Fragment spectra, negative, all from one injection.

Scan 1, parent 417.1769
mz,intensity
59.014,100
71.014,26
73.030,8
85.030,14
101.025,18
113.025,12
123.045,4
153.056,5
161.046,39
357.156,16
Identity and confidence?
Composition C19H29O10-; not identified further. Collision energy 27.5.
Annotated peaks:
59.014: C2H3O2-
71.014: C3H3O2-
73.030: C3H5O2-
85.030: C4H5O2-
101.025: C4H5O3-
113.025: C5H5O3-
123.045: C7H7O2-
153.056: C8H9O3-
161.046: C6H9O5-
357.156: C17H25O8- loss of C2H4O2

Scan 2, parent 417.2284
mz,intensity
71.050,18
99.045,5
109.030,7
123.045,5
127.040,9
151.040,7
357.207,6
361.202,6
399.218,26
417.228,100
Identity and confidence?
Composition C24H33O6-; not identified further. Collision energy 27.5.
Annotated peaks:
71.050: C4H7O-
99.045: C5H7O2-
109.030: C6H5O2-
123.045: C7H7O2-
127.040: C6H7O3-
151.040: C8H7O3-
357.207: C22H29O4- loss of C2H4O2
361.202: C21H29O5- loss of C3H4O
399.218: C24H31O5- loss of H2O
417.228: C24H33O6- precursor

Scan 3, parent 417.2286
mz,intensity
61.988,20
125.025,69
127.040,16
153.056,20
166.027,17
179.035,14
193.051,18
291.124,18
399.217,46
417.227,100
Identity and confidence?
Composition C24H33O6-; not identified further. Collision energy 27.5.
Annotated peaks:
125.025: C6H5O3-
127.040: C6H7O3-
153.056: C8H9O3-
166.027: C8H6O4-•
179.035: C9H7O4-
193.051: C10H9O4-
291.124: C16H19O5-
399.217: C24H31O5- loss of H2O
417.227: C24H33O6- precursor

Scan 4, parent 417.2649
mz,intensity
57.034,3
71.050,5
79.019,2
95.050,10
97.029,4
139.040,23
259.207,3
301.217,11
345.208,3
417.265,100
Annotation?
Ion C25H37O5-, likely [M-H]- of C25H38O5; structure open. Collision energy 27.5.
Annotated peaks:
57.034: C3H5O-
71.050: C4H7O-
79.019: C5H3O-
95.050: C6H7O-
97.029: C5H5O2-
139.040: C7H7O3-
259.207: C18H27O-
301.217: C20H29O2-
345.208: C21H29O4- loss of C4H8O
417.265: C25H37O5- precursor
Ranked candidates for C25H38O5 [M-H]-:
19% CCCC(O)CC=CCC=CCCCCCCCC(=O)c1c(O)cc(O)c(C)c1O (in silico)
4% CCCCC=CCCCCCCCCCC1(O)CC(=O)c2c(cc(O)c(C)c2O)O1
77% not listed

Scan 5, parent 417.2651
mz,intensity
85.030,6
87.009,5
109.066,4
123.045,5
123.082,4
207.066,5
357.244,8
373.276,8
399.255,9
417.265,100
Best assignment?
Composition C25H37O5-; not identified further. Collision energy 27.5.
Annotated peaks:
85.030: C4H5O2-
87.009: C3H3O3-
109.066: C7H9O-
123.045: C7H7O2-
123.082: C8H11O-
207.066: C11H11O4-
357.244: C23H33O3- loss of C2H4O2
373.276: C24H37O3- loss of CO2
399.255: C25H35O4- loss of H2O
417.265: C25H37O5- precursor

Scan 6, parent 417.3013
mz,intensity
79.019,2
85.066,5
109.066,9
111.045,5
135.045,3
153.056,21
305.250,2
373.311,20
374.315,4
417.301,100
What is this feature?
Ion C26H41O4-, likely [M-H]- of C26H42O4; structure open. Collision energy 27.5.
Annotated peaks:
79.019: C5H3O-
85.066: C5H9O-
109.066: C7H9O-
111.045: C6H7O2-
135.045: C8H7O2-
153.056: C8H9O3-
305.250: C20H33O2-
373.311: C25H41O2- loss of CO2
417.301: C26H41O4- precursor

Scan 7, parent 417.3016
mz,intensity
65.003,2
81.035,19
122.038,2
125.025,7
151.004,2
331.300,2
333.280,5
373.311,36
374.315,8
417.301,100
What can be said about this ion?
Ion C26H41O4-, likely [M-H]- of C26H42O4; structure open. Collision energy 27.5.
Annotated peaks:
65.003: C4HO-
81.035: C5H5O-
125.025: C6H5O3-
331.300: C23H39O- loss of C3H2O3
333.280: C22H37O2- loss of C4H4O2
373.311: C25H41O2- loss of CO2
417.301: C26H41O4- precursor
Ranked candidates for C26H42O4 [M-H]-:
19% CCCCCC=CCCCCCCCCCCCCC(=O)c1c(O)cc(O)cc1O (in silico)
81% not listed

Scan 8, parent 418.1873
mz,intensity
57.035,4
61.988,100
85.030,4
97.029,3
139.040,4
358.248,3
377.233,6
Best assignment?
Tentative composition C22H28NO7-. Collision energy 27.5.
Annotated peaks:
139.040: C7H7O3-

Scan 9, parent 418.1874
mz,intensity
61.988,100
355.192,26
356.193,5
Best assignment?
Tentative composition C22H28NO7-. Collision energy 27.5.

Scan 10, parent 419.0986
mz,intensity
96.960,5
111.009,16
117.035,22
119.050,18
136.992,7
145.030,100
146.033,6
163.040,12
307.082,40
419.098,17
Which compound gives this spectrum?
Ion C20H19O10-, likely [M-H]- of C20H20O10; structure open. Likely class: Cinnamic acids and derivatives. Collision energy 27.5.
Annotated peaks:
111.009: C5H3O3-
117.035: C8H5O-
119.050: C8H7O-
145.030: C9H5O2-
163.040: C9H7O3-
307.082: C15H15O7-
419.098: C20H19O10- precursor

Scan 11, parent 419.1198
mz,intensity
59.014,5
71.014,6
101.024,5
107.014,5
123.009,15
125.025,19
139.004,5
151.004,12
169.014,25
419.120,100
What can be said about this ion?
Ion C17H23O12-, likely [M-H]- of C17H24O12; structure open. Collision energy 27.5.
Annotated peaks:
59.014: C2H3O2-
71.014: C3H3O2-
101.024: C4H5O3-
125.025: C6H5O3-
169.014: C7H5O5-
419.120: C17H23O12- precursor

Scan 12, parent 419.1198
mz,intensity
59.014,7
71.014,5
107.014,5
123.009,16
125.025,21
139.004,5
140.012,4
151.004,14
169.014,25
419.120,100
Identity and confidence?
Ion C17H23O12-, likely [M-H]- of C17H24O12; structure open. Collision energy 27.5.
Annotated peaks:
59.014: C2H3O2-
71.014: C3H3O2-
125.025: C6H5O3-
140.012: C6H4O4-•
169.014: C7H5O5-
419.120: C17H23O12- precursor

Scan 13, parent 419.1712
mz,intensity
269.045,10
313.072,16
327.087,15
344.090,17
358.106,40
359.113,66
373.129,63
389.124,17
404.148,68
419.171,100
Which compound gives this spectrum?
Formula C22H28O8, ion [M-H]-. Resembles Lyoniresinol (COc1cc(C2c3c(cc(OC)c(O)c3OC)CC(CO)C2CO)cc(OC)c1O) but not peak for peak; possibly an isomer. Collision energy 27.5.
Annotated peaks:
344.090: C18H16O7-•
358.106: C19H18O7-•
359.113: C19H19O7- loss of C3H8O
373.129: C20H21O7- loss of C2H6O
389.124: C20H21O8- loss of C2H6
404.148: C21H24O8-•
419.171: C22H27O8- precursor

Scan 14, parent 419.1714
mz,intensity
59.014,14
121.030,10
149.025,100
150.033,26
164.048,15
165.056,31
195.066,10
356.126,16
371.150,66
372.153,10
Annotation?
Ion C22H27O8-, likely [M-H]- of C22H28O8; structure open. Collision energy 27.5.
Annotated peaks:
59.014: C2H3O2-
121.030: C7H5O2-
149.025: C8H5O3-
150.033: C8H6O3-•
164.048: C9H8O3-•
165.056: C9H9O3-
195.066: C10H11O4-
356.126: C20H20O6-•
371.150: C21H23O6- loss of CH4O2

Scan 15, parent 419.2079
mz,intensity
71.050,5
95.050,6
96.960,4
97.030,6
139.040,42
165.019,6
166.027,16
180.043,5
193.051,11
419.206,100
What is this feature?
Ion C23H31O7-, likely [M-H]- of C23H32O7; structure open. Collision energy 27.5.
Annotated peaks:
71.050: C4H7O-
95.050: C6H7O-
97.030: C5H5O2-
139.040: C7H7O3-
165.019: C8H5O4-
166.027: C8H6O4-•
180.043: C9H8O4-•
193.051: C10H9O4-
419.206: C23H31O7- precursor

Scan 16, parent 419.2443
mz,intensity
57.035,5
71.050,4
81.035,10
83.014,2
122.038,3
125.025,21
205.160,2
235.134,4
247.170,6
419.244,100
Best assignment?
Tentative composition C24H35O6-. Collision energy 27.5.
Annotated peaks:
57.035: C3H5O-
71.050: C4H7O-
81.035: C5H5O-
83.014: C4H3O2-
122.038: C7H6O2-•
125.025: C6H5O3-
205.160: C14H21O-
235.134: C14H19O3-
247.170: C16H23O2-
419.244: C24H35O6- precursor

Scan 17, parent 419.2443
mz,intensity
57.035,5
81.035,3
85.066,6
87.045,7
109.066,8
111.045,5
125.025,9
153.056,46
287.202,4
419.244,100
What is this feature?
Composition C24H35O6-; not identified further. Collision energy 27.5.
Annotated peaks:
57.035: C3H5O-
81.035: C5H5O-
85.066: C5H9O-
87.045: C4H7O2-
109.066: C7H9O-
111.045: C6H7O2-
125.025: C6H5O3-
153.056: C8H9O3-
287.202: C19H27O2-
419.244: C24H35O6- precursor

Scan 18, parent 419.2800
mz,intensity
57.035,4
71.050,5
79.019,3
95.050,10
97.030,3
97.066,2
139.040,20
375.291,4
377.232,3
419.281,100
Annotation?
Tentative composition C25H39O5-. Collision energy 27.5.
Annotated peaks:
57.035: C3H5O-
71.050: C4H7O-
79.019: C5H3O-
95.050: C6H7O-
97.030: C5H5O2-
97.066: C6H9O-
139.040: C7H7O3-
375.291: C24H39O3- loss of CO2
419.281: C25H39O5- precursor

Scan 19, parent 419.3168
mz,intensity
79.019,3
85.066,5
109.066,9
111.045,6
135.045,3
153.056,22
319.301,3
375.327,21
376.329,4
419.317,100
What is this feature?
Ion C26H43O4-, likely [M-H]- of C26H44O4; structure open. Collision energy 27.5.
Annotated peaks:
79.019: C5H3O-
85.066: C5H9O-
109.066: C7H9O-
111.045: C6H7O2-
135.045: C8H7O2-
153.056: C8H9O3-
319.301: C22H39O-
375.327: C25H43O2- loss of CO2
419.317: C26H43O4- precursor
Ranked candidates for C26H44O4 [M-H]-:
24% CCCCCCCCCCCCCCCCCC(=O)c1c(O)c(C)c(O)c(C)c1O (in silico)
76% not listed

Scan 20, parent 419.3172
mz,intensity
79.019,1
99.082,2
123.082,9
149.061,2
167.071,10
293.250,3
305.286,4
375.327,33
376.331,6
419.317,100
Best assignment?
Ion C26H43O4-, likely [M-H]- of C26H44O4; structure open. Collision energy 27.5.
Annotated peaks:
99.082: C6H11O-
123.082: C8H11O-
149.061: C9H9O2-
167.071: C9H11O3-
293.250: C19H33O2-
305.286: C21H37O-
375.327: C25H43O2- loss of CO2
419.317: C26H43O4- precursor

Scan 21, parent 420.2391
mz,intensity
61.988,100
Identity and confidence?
Composition C23H34NO6-; not identified further. Collision energy 27.5.

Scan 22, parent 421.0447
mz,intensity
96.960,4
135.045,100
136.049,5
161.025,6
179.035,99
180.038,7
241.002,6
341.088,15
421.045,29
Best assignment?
Ion C15H17O12S-, likely [M-H]- of C15H18O12S; structure open. Collision energy 27.5.
Annotated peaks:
96.960: HO4S-
135.045: C8H7O2-
161.025: C9H5O3-
179.035: C9H7O4-
241.002: C6H9O8S-
341.088: C15H17O9- loss of SO3
421.045: C15H17O12S- precursor

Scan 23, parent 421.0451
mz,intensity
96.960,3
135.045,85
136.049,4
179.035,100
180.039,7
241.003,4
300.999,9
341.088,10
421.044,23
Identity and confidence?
Ion C15H17O12S-, likely [M-H]- of C15H18O12S; structure open. Collision energy 27.5.
Annotated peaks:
135.045: C8H7O2-
179.035: C9H7O4-
341.088: C15H17O9- loss of SO3
421.044: C15H17O12S- precursor

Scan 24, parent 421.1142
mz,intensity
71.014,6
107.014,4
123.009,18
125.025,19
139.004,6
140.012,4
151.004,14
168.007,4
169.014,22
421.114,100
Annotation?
Ion C20H21O10-, likely [M-H]- of C20H22O10; structure open. Collision energy 27.5.
Annotated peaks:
71.014: C3H3O2-
125.025: C6H5O3-
140.012: C6H4O4-•
168.007: C7H4O5-•
169.014: C7H5O5-
421.114: C20H21O10- precursor

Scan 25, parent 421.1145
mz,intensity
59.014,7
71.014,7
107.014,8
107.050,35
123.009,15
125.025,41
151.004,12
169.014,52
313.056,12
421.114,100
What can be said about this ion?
Ion C20H21O10-, likely [M-H]- of C20H22O10; structure open. Collision energy 27.5.
Annotated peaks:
59.014: C2H3O2-
71.014: C3H3O2-
107.050: C7H7O-
125.025: C6H5O3-
169.014: C7H5O5-
313.056: C13H13O9-
421.114: C20H21O10- precursor

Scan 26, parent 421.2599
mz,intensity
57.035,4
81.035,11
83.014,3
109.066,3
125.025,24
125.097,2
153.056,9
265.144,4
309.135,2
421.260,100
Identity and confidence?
Composition C24H37O6-; not identified further. Collision energy 27.5.
Annotated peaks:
57.035: C3H5O-
81.035: C5H5O-
83.014: C4H3O2-
109.066: C7H9O-
125.025: C6H5O3-
125.097: C8H13O-
153.056: C8H9O3-
265.144: C15H21O4-
309.135: C16H21O6-
421.260: C24H37O6- precursor

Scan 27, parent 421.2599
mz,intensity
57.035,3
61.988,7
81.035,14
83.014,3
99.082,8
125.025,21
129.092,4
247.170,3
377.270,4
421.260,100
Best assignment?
Composition C24H37O6-; not identified further. Collision energy 27.5.
Annotated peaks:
57.035: C3H5O-
81.035: C5H5O-
83.014: C4H3O2-
99.082: C6H11O-
125.025: C6H5O3-
129.092: C7H13O2-
247.170: C16H23O2-
377.270: C23H37O4- loss of CO2
421.260: C24H37O6- precursor

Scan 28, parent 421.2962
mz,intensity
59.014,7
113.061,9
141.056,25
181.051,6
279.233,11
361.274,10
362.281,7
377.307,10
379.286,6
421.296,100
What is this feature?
Composition C25H41O5-; not identified further. Collision energy 27.5.
Annotated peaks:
59.014: C2H3O2-
113.061: C6H9O2-
141.056: C7H9O3-
181.051: C9H9O4-
279.233: C18H31O2-
377.307: C24H41O3- loss of CO2
379.286: C23H39O4- loss of C2H2O
421.296: C25H41O5- precursor

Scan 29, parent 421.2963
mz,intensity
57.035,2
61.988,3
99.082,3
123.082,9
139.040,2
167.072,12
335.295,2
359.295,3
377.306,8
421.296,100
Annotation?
Composition C25H41O5-; not identified further. Collision energy 27.5.
Annotated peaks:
57.035: C3H5O-
99.082: C6H11O-
123.082: C8H11O-
139.040: C7H7O3-
167.072: C9H11O3-
359.295: C24H39O2- loss of CH2O3
377.306: C24H41O3- loss of CO2
421.296: C25H41O5- precursor

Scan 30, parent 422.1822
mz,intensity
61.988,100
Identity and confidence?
Composition C21H28NO8-; not identified further. Collision energy 27.5.

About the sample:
Organism listed for the study: Syzygium hancei
MS platform: Q Exactive
Dataset: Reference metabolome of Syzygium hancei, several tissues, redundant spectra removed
